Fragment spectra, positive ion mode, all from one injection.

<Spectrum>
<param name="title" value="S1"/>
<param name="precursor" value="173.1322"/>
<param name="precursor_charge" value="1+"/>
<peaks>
<Peak mz="173.133" intensity="999" label="C13H17+ precursor"/>
<Peak mz="158.109" intensity="40"/>
<Peak mz="150.014" intensity="109"/>
<Peak mz="145.101" intensity="231" label="C11H13+ (C2H4 lost)"/>
<Peak mz="143.085" intensity="32" label="C11H11+ (C2H6 lost)"/>
<Peak mz="131.086" intensity="457" label="C10H11+ (C3H6 lost)"/>
<Peak mz="122.019" intensity="60"/>
<Peak mz="119.086" intensity="31" label="C9H11+ (C4H6 lost)"/>
<Peak mz="117.070" intensity="97" label="C9H9+ (C4H8 lost)"/>
<Peak mz="105.070" intensity="38" label="C8H9+ (C5H8 lost)"/>
</peaks>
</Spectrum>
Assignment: The ion is C13H17+. Eluted at 319 s.
Structure candidates, most likely first: 4,6,7-trimethyl-1,2,3,4-tetrahydronaphthalen-1-ol, Cc1cc2c(cc1C)C(O)CCC2C as [M+H-H2O]+ 0.05; 2,2,4,7-tetramethyl-1,3-dihydroinden-1-ol, Cc1ccc(C)c2c1CC(C)(C)C2O as [M+H-H2O]+ 0.04; 1,1,6-Trimethyl-1,2-dihydronaphthalene, Cc1ccc2c(c1)C=CCC2(C)C as [M+H]+ 0.03; not listed 0.88

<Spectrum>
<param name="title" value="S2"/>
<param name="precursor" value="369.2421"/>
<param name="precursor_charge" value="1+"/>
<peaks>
<Peak mz="369.241" intensity="589" label="C24H33O3+ precursor"/>
<Peak mz="351.231" intensity="303"/>
<Peak mz="323.237" intensity="999" label="C23H31O+ (CH2O2 lost)"/>
<Peak mz="305.226" intensity="218" label="C23H29+ (CH2O2 + H2O lost)"/>
<Peak mz="199.148" intensity="186" label="C15H19+ (C9H14O3 lost)"/>
<Peak mz="197.133" intensity="160" label="C15H17+ (C9H16O3 lost)"/>
<Peak mz="163.112" intensity="150" label="C11H15O+"/>
<Peak mz="145.101" intensity="437" label="C11H13+"/>
<Peak mz="109.065" intensity="278" label="C7H9O+"/>
<Peak mz="97.065" intensity="240" label="C6H9O+"/>
</peaks>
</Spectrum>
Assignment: The ion is C24H33O3+. Class: Steroids and steroid derivatives. Eluted at 304 s.
Structure candidates for C24H34O4 [M+H-H2O]+, most likely first: 3,12-Dioxochol-4-en-24-oic Acid, CC(CCC(=O)O)C1CCC2C3CCC4=CC(=O)CCC4(C)C3CC(=O)C12C 0.17; not listed 0.83

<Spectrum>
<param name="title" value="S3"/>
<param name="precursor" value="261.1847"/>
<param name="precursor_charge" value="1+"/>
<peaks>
<Peak mz="261.185" intensity="999" label="C17H25O2+ precursor"/>
<Peak mz="243.174" intensity="306" label="C17H23O+ (H2O lost)"/>
<Peak mz="201.164" intensity="363" label="C15H21+ (C2H4O2 lost)"/>
<Peak mz="161.133" intensity="530" label="C12H17+ (C5H8O2 lost)"/>
<Peak mz="147.117" intensity="410" label="C11H15+ (C6H10O2 lost)"/>
<Peak mz="133.101" intensity="295" label="C10H13+ (C7H12O2 lost)"/>
<Peak mz="119.086" intensity="618" label="C9H11+ (C8H14O2 lost)"/>
<Peak mz="105.070" intensity="274" label="C8H9+ (C9H16O2 lost)"/>
<Peak mz="95.086" intensity="201" label="C7H11+ (C10H14O2 lost)"/>
<Peak mz="81.071" intensity="243" label="C6H9+ (C11H16O2 lost)"/>
</peaks>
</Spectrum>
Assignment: The ion is C17H25O2+. Eluted at 306 s.

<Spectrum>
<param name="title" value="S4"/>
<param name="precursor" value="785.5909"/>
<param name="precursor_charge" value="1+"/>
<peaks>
<Peak mz="358.282" intensity="129"/>
<Peak mz="357.279" intensity="999" label="C24H37O2+"/>
<Peak mz="275.200" intensity="65" label="C18H27O2+"/>
<Peak mz="221.154" intensity="100" label="C14H21O2+"/>
<Peak mz="215.180" intensity="67" label="C16H23+"/>
<Peak mz="189.164" intensity="82" label="C14H21+"/>
<Peak mz="175.148" intensity="100" label="C13H19+"/>
<Peak mz="161.133" intensity="229" label="C12H17+"/>
<Peak mz="135.117" intensity="144" label="C10H15+"/>
<Peak mz="81.070" intensity="294" label="C6H9+"/>
</peaks>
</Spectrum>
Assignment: The ion is C48H81O8+. Class: Steroids and steroid derivatives. Eluted at 308 s.
Structure candidates for C24H40O4 [2M+H]+, most likely first: Hyodeoxycholic acid, CC(CCC(=O)O)C1CCC2C3CC(O)C4CC(O)CCC4(C)C3CCC12C 0.30; ChenoDeoxyCholic acid, CC(CCC(=O)O)C1CCC2C3C(O)CC4CC(O)CCC4(C)C3CCC12C 0.12; CC(CCC(=O)O)C1CCC2C3CCC4CC(O)CCC4(C)C3C(O)CC12C 0.04; not listed 0.54

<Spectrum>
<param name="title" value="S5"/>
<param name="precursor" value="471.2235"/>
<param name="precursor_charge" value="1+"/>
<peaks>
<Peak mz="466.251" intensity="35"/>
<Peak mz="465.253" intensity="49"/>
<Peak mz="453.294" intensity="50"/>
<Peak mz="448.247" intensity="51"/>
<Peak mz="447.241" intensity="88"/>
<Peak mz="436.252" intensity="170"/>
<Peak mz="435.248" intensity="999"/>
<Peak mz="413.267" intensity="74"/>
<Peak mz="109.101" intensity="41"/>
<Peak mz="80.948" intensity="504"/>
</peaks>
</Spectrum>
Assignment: Unassigned. Eluted at 325 s.

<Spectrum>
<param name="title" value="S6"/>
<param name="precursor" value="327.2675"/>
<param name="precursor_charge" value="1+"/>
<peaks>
<Peak mz="327.268" intensity="778" label="C23H35O+ precursor"/>
<Peak mz="309.257" intensity="326" label="C23H33+ (H2O lost)"/>
<Peak mz="215.179" intensity="999" label="C16H23+ (C7H12O lost)"/>
<Peak mz="201.164" intensity="178" label="C15H21+ (C8H14O lost)"/>
<Peak mz="161.132" intensity="161" label="C12H17+ (C11H18O lost)"/>
<Peak mz="159.117" intensity="95" label="C12H15+ (C11H20O lost)"/>
<Peak mz="149.133" intensity="115" label="C11H17+ (C12H18O lost)"/>
<Peak mz="147.117" intensity="171" label="C11H15+ (C12H20O lost)"/>
<Peak mz="145.101" intensity="87" label="C11H13+ (C12H22O lost)"/>
<Peak mz="107.086" intensity="171" label="C8H11+"/>
</peaks>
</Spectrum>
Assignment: The ion is C23H35O+. Class: Steroids and steroid derivatives. Eluted at 307 s.
Structure candidates for C23H34O [M+H]+, most likely first: C=C1C=CCC23CCC4C(CCC5CC(O)CCC54C)C2CCC13 0.07; C#CC(C)C1CCC2C3CC=C4CC(O)CCC4(C)C3CCC12C 0.06; CC1CC(O)CC2CCC3=C4CCC5CCCCC5C4=CCC3C12 0.03; not listed 0.84

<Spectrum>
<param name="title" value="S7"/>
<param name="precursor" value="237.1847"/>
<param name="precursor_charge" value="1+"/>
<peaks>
<Peak mz="237.185" intensity="550" label="C15H25O2+ precursor"/>
<Peak mz="224.124" intensity="300"/>
<Peak mz="177.164" intensity="173" label="C13H21+ (C2H4O2 lost)"/>
<Peak mz="135.080" intensity="154" label="C9H11O+ (C6H14O lost)"/>
<Peak mz="123.117" intensity="249" label="C9H15+ (C6H10O2 lost)"/>
<Peak mz="121.101" intensity="339" label="C9H13+ (C6H12O2 lost)"/>
<Peak mz="109.101" intensity="699" label="C8H13+ (C7H12O2 lost)"/>
<Peak mz="107.086" intensity="204" label="C8H11+ (C7H14O2 lost)"/>
<Peak mz="95.086" intensity="999" label="C7H11+ (C8H14O2 lost)"/>
<Peak mz="81.071" intensity="309" label="C6H9+ (C9H16O2 lost)"/>
</peaks>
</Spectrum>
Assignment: The ion is C15H25O2+. Eluted at 283 s.
Structure candidates for C15H24O2 [M+H]+, most likely first: farnesoic acid, CC(C)=CCCC(C)=CCCC(C)=CC(=O)O 0.09; Sanghuanglin, C=C1CCCC(C)(C)C1CCC(C)=CC(=O)O 0.05; not listed 0.86

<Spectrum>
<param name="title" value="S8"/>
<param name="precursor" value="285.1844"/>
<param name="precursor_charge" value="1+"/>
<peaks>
<Peak mz="285.185" intensity="859" label="C19H25O2+ precursor"/>
<Peak mz="239.179" intensity="347" label="C18H23+ (CH2O2 lost)"/>
<Peak mz="189.091" intensity="124" label="C12H13O2+ (C7H12 lost)"/>
<Peak mz="163.075" intensity="232" label="C10H11O2+ (C9H14 lost)"/>
<Peak mz="157.101" intensity="249" label="C12H13+ (C7H12O2 lost)"/>
<Peak mz="143.086" intensity="198" label="C11H11+ (C8H14O2 lost)"/>
<Peak mz="133.101" intensity="551" label="C10H13+ (C9H12O2 lost)"/>
<Peak mz="131.086" intensity="999" label="C10H11+ (C9H14O2 lost)"/>
<Peak mz="109.102" intensity="678" label="C8H13+ (C11H12O2 lost)"/>
<Peak mz="95.086" intensity="196" label="C7H11+ (C12H14O2 lost)"/>
</peaks>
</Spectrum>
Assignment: The ion is C19H25O2+. Eluted at 312 s.

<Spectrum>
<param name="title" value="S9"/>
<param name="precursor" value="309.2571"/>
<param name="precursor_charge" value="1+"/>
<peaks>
<Peak mz="309.257" intensity="999" label="C23H33+ precursor"/>
<Peak mz="213.164" intensity="100" label="C16H21+ (C7H12 lost)"/>
<Peak mz="201.164" intensity="74" label="C15H21+ (C8H12 lost)"/>
<Peak mz="199.148" intensity="114" label="C15H19+ (C8H14 lost)"/>
<Peak mz="161.133" intensity="109" label="C12H17+ (C11H16 lost)"/>
<Peak mz="147.117" intensity="107" label="C11H15+ (C12H18 lost)"/>
<Peak mz="145.101" intensity="138" label="C11H13+ (C12H20 lost)"/>
<Peak mz="107.086" intensity="125" label="C8H11+"/>
<Peak mz="95.086" intensity="80" label="C7H11+"/>
<Peak mz="81.070" intensity="68" label="C6H9+"/>
</peaks>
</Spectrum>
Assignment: The ion is C23H33+. This ion alone may not settle the call. Eluted at 311 s.

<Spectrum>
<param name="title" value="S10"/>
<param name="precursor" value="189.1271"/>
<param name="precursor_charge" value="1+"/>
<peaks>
<Peak mz="189.128" intensity="999" label="C13H17O+ precursor"/>
<Peak mz="174.104" intensity="166" label="C12H14O+•"/>
<Peak mz="161.133" intensity="57" label="C12H17+ (CO lost)"/>
<Peak mz="147.117" intensity="103" label="C11H15+ (C2H2O lost)"/>
<Peak mz="133.101" intensity="131" label="C10H13+ (C3H4O lost)"/>
<Peak mz="119.086" intensity="72" label="C9H11+ (C4H6O lost)"/>
<Peak mz="107.086" intensity="73" label="C8H11+ (C5H6O lost)"/>
<Peak mz="105.070" intensity="49" label="C8H9+ (C5H8O lost)"/>
<Peak mz="95.086" intensity="116" label="C7H11+ (C6H6O lost)"/>
<Peak mz="81.070" intensity="77" label="C6H9+ (C7H8O lost)"/>
</peaks>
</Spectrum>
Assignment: The ion is C13H17O+. Eluted at 320 s.

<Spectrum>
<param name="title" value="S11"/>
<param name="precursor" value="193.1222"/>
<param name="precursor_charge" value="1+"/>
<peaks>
<Peak mz="193.123" intensity="115" label="C12H17O2+ precursor"/>
<Peak mz="175.113" intensity="50" label="C12H15O+ (H2O lost)"/>
<Peak mz="148.120" intensity="56"/>
<Peak mz="147.117" intensity="999" label="C11H15+ (CH2O2 lost)"/>
<Peak mz="135.044" intensity="366" label="C8H7O2+ (C4H10 lost)"/>
<Peak mz="133.101" intensity="73" label="C10H13+ (C2H4O2 lost)"/>
<Peak mz="133.065" intensity="66" label="C9H9O+ (C3H8O lost)"/>
<Peak mz="119.086" intensity="81" label="C9H11+ (C3H6O2 lost)"/>
<Peak mz="105.070" intensity="155" label="C8H9+ (C4H8O2 lost)"/>
<Peak mz="58.066" intensity="122"/>
</peaks>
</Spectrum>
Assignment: The ion is C12H17O2+. Eluted at 325 s.

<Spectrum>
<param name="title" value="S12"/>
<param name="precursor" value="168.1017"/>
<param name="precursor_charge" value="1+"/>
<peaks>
<Peak mz="168.102" intensity="299" label="C9H14NO2+ precursor"/>
<Peak mz="150.092" intensity="54" label="C9H12NO+ (H2O lost)"/>
<Peak mz="143.998" intensity="41"/>
<Peak mz="108.081" intensity="999" label="C7H10N+ (C2H4O2 lost)"/>
<Peak mz="107.086" intensity="42" label="C8H11+ (CH3NO2 lost)"/>
<Peak mz="102.971" intensity="77"/>
<Peak mz="84.960" intensity="263"/>
</peaks>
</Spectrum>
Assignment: Ion C9H14NO2+, likely [M+H]+ of C9H13NO2; structure open. Eluted at 292 s.

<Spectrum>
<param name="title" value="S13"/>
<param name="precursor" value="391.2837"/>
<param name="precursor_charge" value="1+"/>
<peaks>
<Peak mz="391.285" intensity="165" label="C24H39O4+ precursor"/>
<Peak mz="373.273" intensity="380" label="C24H37O3+ (H2O lost)"/>
<Peak mz="355.263" intensity="999" label="C24H35O2+ (2 H2O lost)"/>
<Peak mz="337.253" intensity="265" label="C24H33O+ (3 H2O lost)"/>
<Peak mz="161.132" intensity="151" label="C12H17+"/>
<Peak mz="159.117" intensity="455" label="C12H15+"/>
<Peak mz="145.101" intensity="154" label="C11H13+"/>
<Peak mz="133.101" intensity="196" label="C10H13+"/>
<Peak mz="105.070" intensity="216" label="C8H9+"/>
<Peak mz="81.070" intensity="150" label="C6H9+"/>
</peaks>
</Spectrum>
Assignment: Ion C24H39O4+, likely [M+H]+ of C24H38O4; structure open. Class: Steroids and steroid derivatives. Eluted at 282 s.
Structure candidates for C24H38O4 [M+H]+, most likely first: CC(CCC(=O)O)C1CCC2C3CC(=O)C4CC(O)CCC4(C)C3CCC12C 0.09; 3beta,7beta-Dihydroxychol-5-en-24-oic Acid, CC(CCC(=O)O)C1CCC2C3C(O)C=C4CC(O)CCC4(C)C3CCC12C 0.05; not listed 0.86

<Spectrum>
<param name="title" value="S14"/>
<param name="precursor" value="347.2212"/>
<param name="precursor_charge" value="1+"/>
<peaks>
<Peak mz="347.221" intensity="999" label="C21H31O4+ precursor"/>
<Peak mz="329.210" intensity="144"/>
<Peak mz="311.201" intensity="223" label="C21H27O2+ (2 H2O lost)"/>
<Peak mz="269.189" intensity="234"/>
<Peak mz="203.107" intensity="268" label="C13H15O2+ (C8H16O2 lost)"/>
<Peak mz="177.128" intensity="83" label="C12H17O+ (C9H14O3 lost)"/>
<Peak mz="165.091" intensity="294" label="C10H13O2+ (C11H18O2 lost)"/>
<Peak mz="149.097" intensity="80" label="C10H13O+ (C11H18O3 lost)"/>
<Peak mz="107.085" intensity="75" label="C8H11+"/>
<Peak mz="85.065" intensity="444" label="C5H9O+"/>
</peaks>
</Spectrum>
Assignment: Ion C21H31O4+, likely [M+H]+ of C21H30O4; structure open. Class: Steroids and steroid derivatives. Eluted at 328 s.
Structure candidates for C21H30O4 [M+H]+, most likely first: CC(=O)C1CCC2C3=CC(=O)C4CC(O)CCC4(C)C3C(O)CC12C 0.10; CC(=O)C1CCC2C3C(=O)C=C4CC(O)CCC4(C)C3C(O)CC12C 0.10; CC(=O)C1CCC2C3=CC(=O)C4CC(O)C(O)CC4(C)C3CCC12C 0.09; not listed 0.71

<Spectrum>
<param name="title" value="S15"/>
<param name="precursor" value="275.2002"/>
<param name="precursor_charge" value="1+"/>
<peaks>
<Peak mz="275.200" intensity="999" label="C18H27O2+ precursor"/>
<Peak mz="257.190" intensity="158" label="C18H25O+ (H2O lost)"/>
<Peak mz="161.132" intensity="197" label="C12H17+ (C6H10O2 lost)"/>
<Peak mz="147.117" intensity="207" label="C11H15+ (C7H12O2 lost)"/>
<Peak mz="135.117" intensity="265" label="C10H15+ (C8H12O2 lost)"/>
<Peak mz="133.101" intensity="246" label="C10H13+ (C8H14O2 lost)"/>
<Peak mz="121.101" intensity="160" label="C9H13+ (C9H14O2 lost)"/>
<Peak mz="119.086" intensity="161" label="C9H11+ (C9H16O2 lost)"/>
<Peak mz="107.086" intensity="160" label="C8H11+ (C10H16O2 lost)"/>
<Peak mz="95.086" intensity="269" label="C7H11+ (C11H16O2 lost)"/>
</peaks>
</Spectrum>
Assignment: The ion is C18H27O2+. Eluted at 306 s.

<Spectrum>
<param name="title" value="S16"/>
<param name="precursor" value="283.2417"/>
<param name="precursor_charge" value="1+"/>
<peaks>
<Peak mz="283.242" intensity="999" label="C21H31+ precursor"/>
<Peak mz="201.163" intensity="124"/>
<Peak mz="187.148" intensity="133" label="C14H19+ (C7H12 lost)"/>
<Peak mz="159.117" intensity="153" label="C12H15+ (C9H16 lost)"/>
<Peak mz="149.133" intensity="92" label="C11H17+ (C10H14 lost)"/>
<Peak mz="147.117" intensity="97" label="C11H15+ (C10H16 lost)"/>
<Peak mz="109.102" intensity="79" label="C8H13+ (C13H18 lost)"/>
<Peak mz="95.086" intensity="113" label="C7H11+ (C14H20 lost)"/>
<Peak mz="93.070" intensity="91" label="C7H9+ (C14H22 lost)"/>
<Peak mz="81.070" intensity="92" label="C6H9+"/>
</peaks>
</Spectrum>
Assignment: The ion is C21H31+. Eluted at 304 s.

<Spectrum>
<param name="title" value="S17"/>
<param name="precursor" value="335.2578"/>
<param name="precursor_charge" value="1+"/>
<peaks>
<Peak mz="335.258" intensity="939" label="C21H35O3+ precursor"/>
<Peak mz="317.247" intensity="450" label="C21H33O2+ (H2O lost)"/>
<Peak mz="299.237" intensity="999" label="C21H31O+ (2 H2O lost)"/>
<Peak mz="281.226" intensity="560" label="C21H29+ (3 H2O lost)"/>
<Peak mz="149.133" intensity="387" label="C11H17+ (C10H18O3 lost)"/>
<Peak mz="147.117" intensity="484" label="C11H15+ (C10H20O3 lost)"/>
<Peak mz="135.117" intensity="423" label="C10H15+"/>
<Peak mz="109.102" intensity="391" label="C8H13+"/>
<Peak mz="107.086" intensity="420" label="C8H11+"/>
<Peak mz="81.070" intensity="295"/>
</peaks>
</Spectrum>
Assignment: Tentative: 11-Keto-pregnanediol (C21H34O3, [M+H]+), C12CCC3CC(O)CCC3(C)C1C(=O)CC1(C)C(C(C)O)CCC21, or a close isomer. Class: Lipids and lipid-like molecules > Steroids and steroid derivatives. Eluted at 297 s.

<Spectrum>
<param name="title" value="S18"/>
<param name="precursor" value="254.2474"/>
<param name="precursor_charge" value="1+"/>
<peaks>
<Peak mz="254.248" intensity="999" label="C16H32NO+ precursor"/>
<Peak mz="236.237" intensity="110" label="C16H30N+ (H2O lost)"/>
<Peak mz="224.237" intensity="155" label="C15H30N+ (CH2O lost)"/>
<Peak mz="95.086" intensity="75" label="C7H11+ (C9H21NO lost)"/>
<Peak mz="83.086" intensity="69" label="C6H11+ (C10H21NO lost)"/>
<Peak mz="81.070" intensity="82" label="C6H9+ (C10H23NO lost)"/>
<Peak mz="69.071" intensity="91" label="C5H9+ (C11H23NO lost)"/>
<Peak mz="67.055" intensity="67" label="C5H7+ (C11H25NO lost)"/>
<Peak mz="57.071" intensity="64" label="C4H9+ (C12H23NO lost)"/>
<Peak mz="56.050" intensity="90" label="C3H6N+ (C13H26O lost)"/>
</peaks>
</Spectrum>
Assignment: The ion is C16H32NO+. Eluted at 316 s.

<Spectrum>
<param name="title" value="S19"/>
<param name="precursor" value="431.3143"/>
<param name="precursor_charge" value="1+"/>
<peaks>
<Peak mz="413.306" intensity="999" label="C27H41O3+ (H2O lost)"/>
<Peak mz="413.238" intensity="560"/>
<Peak mz="395.296" intensity="896" label="C27H39O2+ (2 H2O lost)"/>
<Peak mz="159.117" intensity="380" label="C12H15+"/>
<Peak mz="145.101" intensity="372" label="C11H13+"/>
<Peak mz="133.101" intensity="410" label="C10H13+"/>
<Peak mz="109.101" intensity="589" label="C8H13+"/>
<Peak mz="107.086" intensity="433" label="C8H11+"/>
<Peak mz="95.086" intensity="445" label="C7H11+"/>
<Peak mz="81.071" intensity="433" label="C6H9+"/>
</peaks>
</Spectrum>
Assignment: Tentative composition C27H43O4+. Eluted at 310 s.

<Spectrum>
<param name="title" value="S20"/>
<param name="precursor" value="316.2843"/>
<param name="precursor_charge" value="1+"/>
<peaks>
<Peak mz="316.285" intensity="294" label="C18H38NO3+ precursor"/>
<Peak mz="298.274" intensity="308" label="C18H36NO2+ (H2O lost)"/>
<Peak mz="271.282" intensity="96"/>
<Peak mz="270.279" intensity="826" label="C17H36NO+ (CH2O2 lost)"/>
<Peak mz="252.269" intensity="999" label="C17H34N+ (CH2O2 + H2O lost)"/>
<Peak mz="109.102" intensity="79" label="C8H13+"/>
<Peak mz="97.102" intensity="84" label="C7H13+"/>
<Peak mz="95.086" intensity="102" label="C7H11+"/>
<Peak mz="81.070" intensity="80" label="C6H9+"/>
<Peak mz="69.071" intensity="83" label="C5H9+"/>
</peaks>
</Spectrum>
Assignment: Ion C18H38NO3+, likely [M+H]+ of C18H37NO3; structure open. Eluted at 286 s.
Structure candidates for C18H37NO3 [M+H]+, most likely first: 2-amino-3-hydroxyoctadecanoic acid, CCCCCCCCCCCCCCCC(O)C(N)C(=O)O 0.30; 2-amino-18-hydroxyoctadecanoic acid, NC(CCCCCCCCCCCCCCCCO)C(=O)O 0.11; 2-amino-12-hydroxyoctadecanoic acid, CCCCCCC(O)CCCCCCCCCC(N)C(=O)O 0.06; not listed 0.53

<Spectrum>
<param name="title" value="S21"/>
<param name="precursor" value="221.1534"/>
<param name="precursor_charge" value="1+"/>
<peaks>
<Peak mz="221.153" intensity="600" label="C14H21O2+ precursor"/>
<Peak mz="203.143" intensity="410" label="C14H19O+ (H2O lost)"/>
<Peak mz="185.132" intensity="250" label="C14H17+ (2 H2O lost)"/>
<Peak mz="161.132" intensity="999" label="C12H17+ (C2H4O2 lost)"/>
<Peak mz="159.117" intensity="155" label="C12H15+ (C2H6O2 lost)"/>
<Peak mz="119.086" intensity="241" label="C9H11+ (C5H10O2 lost)"/>
<Peak mz="107.086" intensity="386" label="C8H11+ (C6H10O2 lost)"/>
<Peak mz="105.070" intensity="155" label="C8H9+ (C6H12O2 lost)"/>
<Peak mz="93.070" intensity="287" label="C7H9+ (C7H12O2 lost)"/>
<Peak mz="81.071" intensity="241" label="C6H9+ (C8H12O2 lost)"/>
</peaks>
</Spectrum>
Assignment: Ion C14H21O2+, likely [M+H]+ of C14H20O2; structure open. Eluted at 299 s.

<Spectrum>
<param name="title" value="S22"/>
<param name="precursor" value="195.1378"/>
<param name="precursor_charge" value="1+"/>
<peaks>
<Peak mz="195.138" intensity="207" label="C12H19O2+ precursor"/>
<Peak mz="177.127" intensity="319" label="C12H17O+ (H2O lost)"/>
<Peak mz="159.117" intensity="117" label="C12H15+ (2 H2O lost)"/>
<Peak mz="149.132" intensity="116" label="C11H17+ (CH2O2 lost)"/>
<Peak mz="135.117" intensity="999" label="C10H15+ (C2H4O2 lost)"/>
<Peak mz="133.101" intensity="129" label="C10H13+ (C2H6O2 lost)"/>
<Peak mz="107.086" intensity="189" label="C8H11+ (C4H8O2 lost)"/>
<Peak mz="95.086" intensity="164" label="C7H11+ (C5H8O2 lost)"/>
<Peak mz="93.070" intensity="180" label="C7H9+ (C5H10O2 lost)"/>
<Peak mz="81.070" intensity="321" label="C6H9+ (C6H10O2 lost)"/>
</peaks>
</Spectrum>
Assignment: The ion is C12H19O2+. Class: Lactones. Eluted at 307 s.

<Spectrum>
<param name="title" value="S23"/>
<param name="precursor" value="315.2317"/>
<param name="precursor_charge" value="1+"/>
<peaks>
<Peak mz="315.232" intensity="999" label="C21H31O2+ precursor"/>
<Peak mz="297.222" intensity="146" label="C21H29O+ (H2O lost)"/>
<Peak mz="203.143" intensity="78" label="C14H19O+ (C7H12O lost)"/>
<Peak mz="189.127" intensity="411" label="C13H17O+ (C8H14O lost)"/>
<Peak mz="175.112" intensity="136" label="C12H15O+ (C9H16O lost)"/>
<Peak mz="173.132" intensity="63" label="C13H17+ (C8H14O2 lost)"/>
<Peak mz="149.096" intensity="132" label="C10H13O+ (C11H18O lost)"/>
<Peak mz="119.086" intensity="63" label="C9H11+ (C12H20O2 lost)"/>
<Peak mz="95.086" intensity="80" label="C7H11+"/>
<Peak mz="81.071" intensity="62" label="C6H9+"/>
</peaks>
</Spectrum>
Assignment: The ion is C21H31O2+. Eluted at 320 s.

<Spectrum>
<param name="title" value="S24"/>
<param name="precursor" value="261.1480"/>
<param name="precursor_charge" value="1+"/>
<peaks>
<Peak mz="261.150" intensity="999" label="C16H21O3+ precursor"/>
<Peak mz="243.137" intensity="275" label="C16H19O2+ (H2O lost)"/>
<Peak mz="215.143" intensity="207" label="C15H19O+ (CH2O2 lost)"/>
<Peak mz="201.128" intensity="459" label="C14H17O+ (C2H4O2 lost)"/>
<Peak mz="183.117" intensity="185" label="C14H15+ (C2H6O3 lost)"/>
<Peak mz="147.081" intensity="217" label="C10H11O+ (C6H10O2 lost)"/>
<Peak mz="135.080" intensity="135" label="C9H11O+ (C7H10O2 lost)"/>
<Peak mz="133.102" intensity="157" label="C10H13+ (C6H8O3 lost)"/>
<Peak mz="119.086" intensity="313" label="C9H11+ (C7H10O3 lost)"/>
<Peak mz="95.086" intensity="125" label="C7H11+ (C9H10O3 lost)"/>
</peaks>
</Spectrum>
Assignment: The ion is C16H21O3+. Eluted at 319 s.

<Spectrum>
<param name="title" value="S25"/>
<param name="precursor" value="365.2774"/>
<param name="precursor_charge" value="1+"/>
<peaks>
<Peak mz="365.278" intensity="999" label="C19H38N2NaO3+ precursor"/>
<Peak mz="307.272" intensity="597" label="C17H36N2NaO+ (C2H2O2 lost)"/>
<Peak mz="262.214" intensity="481" label="C15H29NNaO+ (C4H9NO2 lost)"/>
<Peak mz="240.233" intensity="340" label="C15H30NO+ (C4H8NNaO2 lost)"/>
<Peak mz="161.835" intensity="47"/>
<Peak mz="126.053" intensity="579" label="C4H9NNaO2+"/>
</peaks>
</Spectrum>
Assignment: Lauramidopropyl betaine, CCCCCCCCCCCC(=O)NCCC[N+](C)(C)CC(=O)[O-] or a close isomer (C19H38N2O3, [M+Na]+). Class: Carboxylic acids and derivatives. Eluted at 294 s.
Structure candidates for C19H38N2O3 [M+Na]+, most likely first: Lauramidopropyl betaine, CCCCCCCCCCCC(=O)NCCC[N+](C)(C)CC(=O)[O-] 0.94; not listed 0.06

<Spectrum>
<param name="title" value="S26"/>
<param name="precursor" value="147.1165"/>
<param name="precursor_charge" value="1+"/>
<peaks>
<Peak mz="147.117" intensity="999" label="C11H15+ precursor"/>
<Peak mz="124.015" intensity="79"/>
<Peak mz="123.964" intensity="36"/>
<Peak mz="119.086" intensity="412" label="C9H11+ (C2H4 lost)"/>
<Peak mz="105.070" intensity="581" label="C8H9+ (C3H6 lost)"/>
<Peak mz="93.070" intensity="30" label="C7H9+ (C4H6 lost)"/>
<Peak mz="91.055" intensity="236" label="C7H7+ (C4H8 lost)"/>
<Peak mz="81.071" intensity="40" label="C6H9+ (C5H6 lost)"/>
<Peak mz="79.055" intensity="33" label="C6H7+ (C5H8 lost)"/>
<Peak mz="67.055" intensity="38" label="C5H7+ (C6H8 lost)"/>
</peaks>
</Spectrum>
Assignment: The ion is C11H15+. Eluted at 309 s.

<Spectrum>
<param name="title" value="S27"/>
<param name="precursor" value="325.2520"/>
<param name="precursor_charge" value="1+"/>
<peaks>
<Peak mz="325.253" intensity="999" label="C23H33O+ precursor"/>
<Peak mz="215.179" intensity="872" label="C16H23+ (C7H10O lost)"/>
<Peak mz="161.132" intensity="85" label="C12H17+ (C11H16O lost)"/>
<Peak mz="159.117" intensity="89" label="C12H15+ (C11H18O lost)"/>
<Peak mz="147.117" intensity="119" label="C11H15+ (C12H18O lost)"/>
<Peak mz="121.101" intensity="87" label="C9H13+"/>
<Peak mz="119.086" intensity="86" label="C9H11+"/>
<Peak mz="109.102" intensity="108" label="C8H13+"/>
<Peak mz="107.086" intensity="154" label="C8H11+"/>
<Peak mz="95.086" intensity="122" label="C7H11+"/>
</peaks>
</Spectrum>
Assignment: The ion is C23H33O+. Eluted at 324 s.

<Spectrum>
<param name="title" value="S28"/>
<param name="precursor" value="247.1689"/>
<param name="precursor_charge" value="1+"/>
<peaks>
<Peak mz="247.169" intensity="999" label="C16H23O2+ precursor"/>
<Peak mz="229.159" intensity="188" label="C16H21O+ (H2O lost)"/>
<Peak mz="211.148" intensity="314" label="C16H19+ (2 H2O lost)"/>
<Peak mz="187.148" intensity="469" label="C14H19+ (C2H4O2 lost)"/>
<Peak mz="147.117" intensity="352" label="C11H15+ (C5H8O2 lost)"/>
<Peak mz="133.101" intensity="239" label="C10H13+ (C6H10O2 lost)"/>
<Peak mz="119.086" intensity="395" label="C9H11+ (C7H12O2 lost)"/>
<Peak mz="105.070" intensity="357" label="C8H9+ (C8H14O2 lost)"/>
<Peak mz="95.086" intensity="167" label="C7H11+ (C9H12O2 lost)"/>
<Peak mz="81.070" intensity="179" label="C6H9+ (C10H14O2 lost)"/>
</peaks>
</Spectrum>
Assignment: The ion is C16H23O2+. Eluted at 306 s.

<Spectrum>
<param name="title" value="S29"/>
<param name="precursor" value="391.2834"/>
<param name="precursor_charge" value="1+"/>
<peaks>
<Peak mz="373.274" intensity="559" label="C24H37O3+ (H2O lost)"/>
<Peak mz="356.266" intensity="146"/>
<Peak mz="355.263" intensity="999" label="C24H35O2+ (2 H2O lost)"/>
<Peak mz="337.253" intensity="191" label="C24H33O+ (3 H2O lost)"/>
<Peak mz="199.148" intensity="136" label="C15H19+ (C9H20O4 lost)"/>
<Peak mz="161.132" intensity="149" label="C12H17+"/>
<Peak mz="159.117" intensity="548" label="C12H15+"/>
<Peak mz="145.101" intensity="141" label="C11H13+"/>
<Peak mz="133.101" intensity="192" label="C10H13+"/>
<Peak mz="105.070" intensity="197" label="C8H9+"/>
</peaks>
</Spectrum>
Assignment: The ion is C24H39O4+. Class: Steroids and steroid derivatives. Possibly formed in the source. Eluted at 315 s.

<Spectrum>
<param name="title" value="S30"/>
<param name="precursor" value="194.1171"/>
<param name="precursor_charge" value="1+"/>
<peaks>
<Peak mz="194.118" intensity="999" label="C11H16NO2+ precursor"/>
<Peak mz="177.127" intensity="26"/>
<Peak mz="136.047" intensity="21"/>
<Peak mz="135.117" intensity="60" label="C10H15+ (CHNO2 lost)"/>
<Peak mz="135.044" intensity="594" label="C8H7O2+ (C3H9N lost)"/>
<Peak mz="133.102" intensity="25" label="C10H13+ (CH3NO2 lost)"/>
<Peak mz="107.049" intensity="29" label="C7H7O+ (C4H9NO lost)"/>
<Peak mz="93.070" intensity="24" label="C7H9+ (C4H7NO2 lost)"/>
<Peak mz="81.070" intensity="19"/>
<Peak mz="58.066" intensity="187" label="C3H8N+ (C8H8O2 lost)"/>
</peaks>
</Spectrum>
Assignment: The ion is C11H16NO2+. Eluted at 318 s.
Structure candidates for C11H16NO2 [M]+, most likely first: (4-carboxyphenyl)methyl-trimethylazanium, C[N+](C)(C)Cc1ccc(C(=O)O)cc1 0.30; not listed 0.70

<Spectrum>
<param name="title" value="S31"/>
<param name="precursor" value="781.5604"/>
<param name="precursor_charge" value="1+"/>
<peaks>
<Peak mz="582.558" intensity="68"/>
<Peak mz="571.295" intensity="84"/>
<Peak mz="391.284" intensity="322" label="C24H39O4+"/>
<Peak mz="373.273" intensity="999" label="C24H37O3+"/>
<Peak mz="356.267" intensity="74"/>
<Peak mz="355.265" intensity="331" label="C24H35O2+"/>
<Peak mz="337.255" intensity="113"/>
<Peak mz="336.033" intensity="68"/>
<Peak mz="161.167" intensity="69"/>
<Peak mz="159.117" intensity="218" label="C12H15+"/>
</peaks>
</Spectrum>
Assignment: The ion is C48H77O8+. Class: Steroids and steroid derivatives. Eluted at 314 s.

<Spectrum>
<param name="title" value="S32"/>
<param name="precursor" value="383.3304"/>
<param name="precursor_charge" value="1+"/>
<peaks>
<Peak mz="383.332" intensity="999" label="C27H43O+ precursor"/>
<Peak mz="161.133" intensity="174" label="C12H17+"/>
<Peak mz="147.117" intensity="226" label="C11H15+"/>
<Peak mz="135.117" intensity="252" label="C10H15+"/>
<Peak mz="133.101" intensity="174" label="C10H13+"/>
<Peak mz="121.101" intensity="199" label="C9H13+"/>
<Peak mz="109.102" intensity="317" label="C8H13+"/>
<Peak mz="107.086" intensity="255" label="C8H11+"/>
<Peak mz="95.086" intensity="395" label="C7H11+"/>
<Peak mz="81.071" intensity="229" label="C6H9+"/>
</peaks>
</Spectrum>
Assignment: The ion is C27H43O+. Eluted at 312 s.

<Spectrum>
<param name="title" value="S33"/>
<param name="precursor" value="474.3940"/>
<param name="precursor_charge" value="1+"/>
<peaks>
<Peak mz="474.395" intensity="999" label="C30H52NO3+ precursor"/>
<Peak mz="203.144" intensity="115" label="C14H19O+"/>
<Peak mz="135.117" intensity="155" label="C10H15+"/>
<Peak mz="135.080" intensity="142" label="C9H11O+"/>
<Peak mz="133.101" intensity="111" label="C10H13+"/>
<Peak mz="123.117" intensity="102" label="C9H15+"/>
<Peak mz="121.102" intensity="103" label="C9H13+"/>
<Peak mz="119.086" intensity="102" label="C9H11+"/>
<Peak mz="109.101" intensity="177" label="C8H13+"/>
<Peak mz="95.086" intensity="141" label="C7H11+"/>
</peaks>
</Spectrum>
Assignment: Ion C30H52NO3+, likely [M+NH4]+ of C30H48O3; structure open. Eluted at 288 s.

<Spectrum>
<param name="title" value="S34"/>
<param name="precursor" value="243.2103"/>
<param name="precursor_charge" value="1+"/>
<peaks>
<Peak mz="243.211" intensity="999" label="C18H27+ precursor"/>
<Peak mz="187.148" intensity="140" label="C14H19+ (C4H8 lost)"/>
<Peak mz="161.132" intensity="111" label="C12H17+ (C6H10 lost)"/>
<Peak mz="149.133" intensity="97" label="C11H17+ (C7H10 lost)"/>
<Peak mz="147.117" intensity="158" label="C11H15+ (C7H12 lost)"/>
<Peak mz="135.117" intensity="139" label="C10H15+ (C8H12 lost)"/>
<Peak mz="133.101" intensity="124" label="C10H13+ (C8H14 lost)"/>
<Peak mz="109.102" intensity="97" label="C8H13+ (C10H14 lost)"/>
<Peak mz="95.086" intensity="155" label="C7H11+ (C11H16 lost)"/>
<Peak mz="81.070" intensity="140" label="C6H9+ (C12H18 lost)"/>
</peaks>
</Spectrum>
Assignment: The ion is C18H27+. Eluted at 306 s.

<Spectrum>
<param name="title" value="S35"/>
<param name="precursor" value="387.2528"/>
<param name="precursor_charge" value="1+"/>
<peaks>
<Peak mz="387.253" intensity="999" label="C24H35O4+ precursor"/>
<Peak mz="369.243" intensity="676" label="C24H33O3+ (H2O lost)"/>
<Peak mz="351.232" intensity="519" label="C24H31O2+ (2 H2O lost)"/>
<Peak mz="191.107" intensity="156" label="C12H15O2+ (C12H20O2 lost)"/>
<Peak mz="175.112" intensity="170" label="C12H15O+"/>
<Peak mz="173.096" intensity="231" label="C12H13O+"/>
<Peak mz="133.101" intensity="188" label="C10H13+"/>
<Peak mz="119.086" intensity="141" label="C9H11+"/>
<Peak mz="95.086" intensity="132" label="C7H11+"/>
<Peak mz="93.070" intensity="135" label="C7H9+"/>
</peaks>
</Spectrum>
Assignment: Ion C24H35O4+, likely [M+H]+ of C24H34O4; structure open. Class: Steroids and steroid derivatives. Eluted at 285 s.

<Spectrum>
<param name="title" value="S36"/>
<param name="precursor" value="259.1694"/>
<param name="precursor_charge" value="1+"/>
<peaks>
<Peak mz="259.169" intensity="482" label="C17H23O2+ precursor"/>
<Peak mz="225.130" intensity="91"/>
<Peak mz="224.124" intensity="409"/>
<Peak mz="214.167" intensity="127"/>
<Peak mz="213.164" intensity="999" label="C16H21+ (CH2O2 lost)"/>
<Peak mz="185.133" intensity="88" label="C14H17+ (C3H6O2 lost)"/>
<Peak mz="171.117" intensity="123" label="C13H15+ (C4H8O2 lost)"/>
<Peak mz="159.117" intensity="145" label="C12H15+ (C5H8O2 lost)"/>
<Peak mz="157.101" intensity="145" label="C12H13+ (C5H10O2 lost)"/>
<Peak mz="119.086" intensity="90" label="C9H11+ (C8H12O2 lost)"/>
</peaks>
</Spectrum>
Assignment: The ion is C17H23O2+. Eluted at 324 s.

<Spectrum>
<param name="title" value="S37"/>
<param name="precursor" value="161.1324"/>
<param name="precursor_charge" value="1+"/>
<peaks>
<Peak mz="161.133" intensity="999" label="C12H17+ precursor"/>
<Peak mz="133.101" intensity="298" label="C10H13+ (C2H4 lost)"/>
<Peak mz="119.086" intensity="440" label="C9H11+ (C3H6 lost)"/>
<Peak mz="109.982" intensity="59"/>
<Peak mz="105.070" intensity="523" label="C8H9+ (C4H8 lost)"/>
<Peak mz="93.070" intensity="109" label="C7H9+ (C5H8 lost)"/>
<Peak mz="91.055" intensity="134" label="C7H7+ (C5H10 lost)"/>
<Peak mz="81.070" intensity="113" label="C6H9+ (C6H8 lost)"/>
<Peak mz="79.055" intensity="63" label="C6H7+ (C6H10 lost)"/>
<Peak mz="69.071" intensity="57" label="C5H9+ (C7H8 lost)"/>
</peaks>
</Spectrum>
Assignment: The ion is C12H17+. Eluted at 304 s.

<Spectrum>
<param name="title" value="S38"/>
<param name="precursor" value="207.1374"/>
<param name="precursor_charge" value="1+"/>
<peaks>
<Peak mz="207.138" intensity="185" label="C13H19O2+ precursor"/>
<Peak mz="189.127" intensity="162" label="C13H17O+ (H2O lost)"/>
<Peak mz="161.132" intensity="136" label="C12H17+ (CH2O2 lost)"/>
<Peak mz="147.117" intensity="999" label="C11H15+ (C2H4O2 lost)"/>
<Peak mz="145.101" intensity="96" label="C11H13+ (C2H6O2 lost)"/>
<Peak mz="133.101" intensity="89" label="C10H13+ (C3H6O2 lost)"/>
<Peak mz="119.086" intensity="203" label="C9H11+ (C4H8O2 lost)"/>
<Peak mz="107.086" intensity="92" label="C8H11+ (C5H8O2 lost)"/>
<Peak mz="105.070" intensity="149" label="C8H9+ (C5H10O2 lost)"/>
<Peak mz="93.070" intensity="115" label="C7H9+ (C6H10O2 lost)"/>
</peaks>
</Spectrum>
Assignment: The ion is C13H19O2+. Eluted at 308 s.

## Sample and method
Sample origin: Rattus norvegicus
Acquired on: Q Exactive
This injection: time: time point 3; strain: Sprague Dawley; material: feces; sleep: ad libitum; method: C18 reverse phase, positive mode, Q Exactive; extract: methanol-water methanol-water (1:1); treatment: control diet; latitude and longitude as deposited: 42.06 N, 87.67 W
Project: ONR Primary - Stool and Plasma
